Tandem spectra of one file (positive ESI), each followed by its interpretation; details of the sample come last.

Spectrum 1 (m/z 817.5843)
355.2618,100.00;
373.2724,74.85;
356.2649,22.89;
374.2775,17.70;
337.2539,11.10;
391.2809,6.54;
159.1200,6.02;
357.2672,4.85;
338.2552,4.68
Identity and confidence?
Assigned ions: 373.2724 C24H37O3+, 355.2618 C24H35O2+, 337.2539 C24H33O+. Ion formula C48H81O10+; adduct and structure open. Class: Steroids and steroid derivatives. (p = 1.00). Elutes at 4.9 min.
Ranked candidates for C24H40O5 [2M+H]+: cholic acid, CC(CCC(=O)O)C1CCC2C3C(O)CC4CC(O)CCC4(C)C3CC(O)C12C: 0.30; not listed: 0.70

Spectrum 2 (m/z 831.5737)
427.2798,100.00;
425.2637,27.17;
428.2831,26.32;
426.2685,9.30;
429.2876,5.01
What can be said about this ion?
Ion formula C50H80NaO8+; adduct and structure open. (p = 0.98). Elutes at 6.6 min.

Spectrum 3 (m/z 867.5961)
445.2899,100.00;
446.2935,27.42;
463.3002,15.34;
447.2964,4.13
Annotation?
Ion formula C50H84NaO10+; adduct and structure open. Class: Steroids and steroid derivatives. (p = 1.00). Elutes at 5.5 min.

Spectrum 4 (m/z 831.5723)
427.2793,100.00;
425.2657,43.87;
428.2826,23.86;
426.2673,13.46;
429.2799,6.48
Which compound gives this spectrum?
Ion formula C50H80NaO8+; adduct and structure open. (p = 0.98). Elutes at 6.6 min.

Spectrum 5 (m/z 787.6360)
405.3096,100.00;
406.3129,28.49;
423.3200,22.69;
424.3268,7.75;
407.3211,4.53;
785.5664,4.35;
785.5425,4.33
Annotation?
Fragment formulas: 423.3200 C27H44NaO2+, 405.3096 C27H42NaO+. Ion formula C54H84NaO2+; adduct and structure open. Class: Steroids and steroid derivatives. (p = 1.00). Elutes at 9.1 min.

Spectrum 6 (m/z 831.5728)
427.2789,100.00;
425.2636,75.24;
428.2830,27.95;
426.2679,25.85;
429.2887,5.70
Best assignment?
Ion formula C50H80NaO8+; adduct and structure open. (p = 0.98). Elutes at 6.6 min.

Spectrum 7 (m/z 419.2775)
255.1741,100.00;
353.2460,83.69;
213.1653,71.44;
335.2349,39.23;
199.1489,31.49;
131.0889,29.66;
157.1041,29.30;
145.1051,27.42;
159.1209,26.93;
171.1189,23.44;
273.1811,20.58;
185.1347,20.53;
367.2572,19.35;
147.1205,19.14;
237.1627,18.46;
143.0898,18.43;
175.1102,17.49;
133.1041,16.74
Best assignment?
Fragment formulas: 353.2460 C24H33O2+, 255.1741 C18H23O+. Ion formula C25H39O5+; adduct and structure open. (p = 0.96). Elutes at 5.4 min.

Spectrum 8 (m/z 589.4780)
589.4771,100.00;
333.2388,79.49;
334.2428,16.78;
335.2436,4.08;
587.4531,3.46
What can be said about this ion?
C35H66NaO5+; most likely C35H66O5 as [M+Na]+. No structure assigned. (p = 0.93). Elutes at 9.7 min.

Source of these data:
Source given for the study: animalia
MS platform: maXis
Preparation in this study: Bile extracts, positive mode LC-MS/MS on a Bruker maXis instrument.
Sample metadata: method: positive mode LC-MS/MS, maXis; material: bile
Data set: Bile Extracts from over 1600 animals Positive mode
Keywords: Bile Acids, Animals, Bile Salts
